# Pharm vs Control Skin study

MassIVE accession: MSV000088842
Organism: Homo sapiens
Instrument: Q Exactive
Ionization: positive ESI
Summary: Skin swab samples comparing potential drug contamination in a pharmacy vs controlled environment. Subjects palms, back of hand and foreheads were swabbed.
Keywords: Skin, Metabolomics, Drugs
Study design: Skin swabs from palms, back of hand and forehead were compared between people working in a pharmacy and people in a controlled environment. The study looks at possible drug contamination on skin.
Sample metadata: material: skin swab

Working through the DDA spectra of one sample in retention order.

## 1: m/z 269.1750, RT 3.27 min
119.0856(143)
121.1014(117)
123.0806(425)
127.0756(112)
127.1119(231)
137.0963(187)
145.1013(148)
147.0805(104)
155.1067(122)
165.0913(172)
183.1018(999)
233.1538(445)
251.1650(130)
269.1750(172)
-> The ion is C15H25O4+. Confidence 1.00.
Assigned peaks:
- m/z 269.1750 C15H25O4+ (precursor)
- m/z 251.1650 C15H23O3+
- m/z 233.1538 C15H21O2+
- m/z 183.1018 C10H15O3+
- m/z 165.0913 C10H13O2+
- m/z 155.1067 C9H15O2+
- m/z 147.0805 C10H11O+
- m/z 145.1013 C11H13+
- m/z 137.0963 C9H13O+
- m/z 127.1119 C8H15O+
- m/z 127.0756 C7H11O2+
- m/z 121.1014 C9H13+
- m/z 119.0856 C9H11+

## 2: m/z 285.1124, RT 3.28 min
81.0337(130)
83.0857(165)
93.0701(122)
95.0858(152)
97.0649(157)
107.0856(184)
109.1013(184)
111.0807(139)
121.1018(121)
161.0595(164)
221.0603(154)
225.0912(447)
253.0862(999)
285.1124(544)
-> The ion is C17H17O4+. Confidence 1.00.
Candidates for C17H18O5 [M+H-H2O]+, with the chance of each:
- 0.40 guaiacyl chalcone, COc1cc(C=CC(O)c2ccc(O)c(OC)c2)ccc1O
- 0.60 not listed
Assigned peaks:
- m/z 285.1124 C17H17O4+ (precursor)
- m/z 253.0862 C16H13O3+
- m/z 225.0912 C15H13O2+
- m/z 221.0603 C15H9O2+
- m/z 161.0595 C10H9O2+
- m/z 121.1018 C9H13+
- m/z 111.0807 C7H11O+
- m/z 107.0856 C8H11+
- m/z 97.0649 C6H9O+
- m/z 95.0858 C7H11+
- m/z 93.0701 C7H9+
- m/z 83.0857 C6H11+
- m/z 81.0337 C5H5O+

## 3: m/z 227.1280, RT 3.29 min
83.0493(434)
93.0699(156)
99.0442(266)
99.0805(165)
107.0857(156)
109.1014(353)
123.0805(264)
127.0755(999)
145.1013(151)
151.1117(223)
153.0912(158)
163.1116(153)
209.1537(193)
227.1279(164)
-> The ion is C12H19O4+. Confidence 0.99.
Assigned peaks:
- m/z 227.1279 C12H19O4+ (precursor)
- m/z 163.1116 C11H15O+
- m/z 153.0912 C9H13O2+
- m/z 151.1117 C10H15O+
- m/z 145.1013 C11H13+
- m/z 127.0755 C7H11O2+
- m/z 109.1014 C8H13+
- m/z 107.0857 C8H11+
- m/z 99.0805 C6H11O+
- m/z 99.0442 C5H7O2+
- m/z 93.0699 C7H9+
- m/z 83.0493 C5H7O+

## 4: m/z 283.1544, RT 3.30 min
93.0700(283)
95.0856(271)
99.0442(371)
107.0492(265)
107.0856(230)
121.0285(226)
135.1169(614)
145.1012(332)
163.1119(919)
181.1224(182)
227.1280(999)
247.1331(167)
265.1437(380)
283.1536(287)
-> The ion is C15H23O5+. Confidence 1.00.
Assigned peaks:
- m/z 283.1536 C15H23O5+ (precursor)
- m/z 265.1437 C15H21O4+
- m/z 247.1331 C15H19O3+
- m/z 227.1280 C12H19O4+
- m/z 181.1224 C11H17O2+
- m/z 163.1119 C11H15O+
- m/z 145.1012 C11H13+
- m/z 135.1169 C10H15+
- m/z 121.0285 C7H5O2+
- m/z 107.0856 C8H11+
- m/z 107.0492 C7H7O+
- m/z 99.0442 C5H7O2+
- m/z 95.0856 C7H11+
- m/z 93.0700 C7H9+

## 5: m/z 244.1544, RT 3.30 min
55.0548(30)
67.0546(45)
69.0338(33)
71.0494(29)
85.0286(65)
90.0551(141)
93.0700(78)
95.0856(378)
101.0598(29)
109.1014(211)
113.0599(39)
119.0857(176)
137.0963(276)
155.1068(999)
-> The ion is C12H22NO4+. Confidence 1.00.
Assigned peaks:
- m/z 155.1068 C9H15O2+
- m/z 137.0963 C9H13O+
- m/z 119.0857 C9H11+
- m/z 109.1014 C8H13+
- m/z 95.0856 C7H11+
- m/z 93.0700 C7H9+
- m/z 90.0551 C3H8NO2+
- m/z 85.0286 C4H5O2+
- m/z 67.0546 C5H7+

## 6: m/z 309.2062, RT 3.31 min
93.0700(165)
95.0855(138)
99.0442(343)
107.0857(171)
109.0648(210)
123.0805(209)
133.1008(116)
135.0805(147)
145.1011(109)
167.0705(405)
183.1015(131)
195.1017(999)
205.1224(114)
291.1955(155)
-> The ion is C18H29O4+. Confidence 0.99.
Assigned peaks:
- m/z 291.1955 C18H27O3+
- m/z 205.1224 C13H17O2+
- m/z 195.1017 C11H15O3+
- m/z 183.1015 C10H15O3+
- m/z 167.0705 C9H11O3+
- m/z 145.1011 C11H13+
- m/z 135.0805 C9H11O+
- m/z 133.1008 C10H13+
- m/z 109.0648 C7H9O+
- m/z 107.0857 C8H11+
- m/z 99.0442 C5H7O2+
- m/z 95.0855 C7H11+
- m/z 93.0700 C7H9+

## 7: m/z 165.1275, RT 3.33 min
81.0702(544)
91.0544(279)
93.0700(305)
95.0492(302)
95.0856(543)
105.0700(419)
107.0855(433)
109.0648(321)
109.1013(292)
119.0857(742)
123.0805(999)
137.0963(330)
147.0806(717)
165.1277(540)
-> The ion is C11H17O+. Confidence 1.00.
Assigned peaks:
- m/z 165.1277 C11H17O+ (precursor)
- m/z 137.0963 C9H13O+
- m/z 119.0857 C9H11+
- m/z 109.1013 C8H13+
- m/z 109.0648 C7H9O+
- m/z 107.0855 C8H11+
- m/z 105.0700 C8H9+
- m/z 95.0856 C7H11+
- m/z 95.0492 C6H7O+
- m/z 93.0700 C7H9+
- m/z 91.0544 C7H7+
- m/z 81.0702 C6H9+

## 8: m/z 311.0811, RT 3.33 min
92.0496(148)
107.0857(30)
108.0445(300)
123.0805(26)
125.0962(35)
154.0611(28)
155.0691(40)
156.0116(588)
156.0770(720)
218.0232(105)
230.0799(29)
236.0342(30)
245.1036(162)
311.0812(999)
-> Sulfadimethoxine, C12H14N4O4S, [M+H]+, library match (level 2). SMILES COc1cc(NS(=O)(=O)c2ccc(N)cc2)nc(OC)n1 Alternative with the same formula: Sulfadoxine (COc1ncnc(NS(=O)(=O)c2ccc(N)cc2)c1OC).
Assigned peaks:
- m/z 311.0812 C12H15N4O4S+ (precursor)
- m/z 245.1036 C12H13N4O2+
- m/z 218.0232 C6H8N3O4S+
- m/z 156.0770 C6H10N3O2+
- m/z 156.0116 C6H6NO2S+
- m/z 154.0611 C6H8N3O2+
- m/z 108.0445 C6H6NO+
- m/z 92.0496 C6H6N+
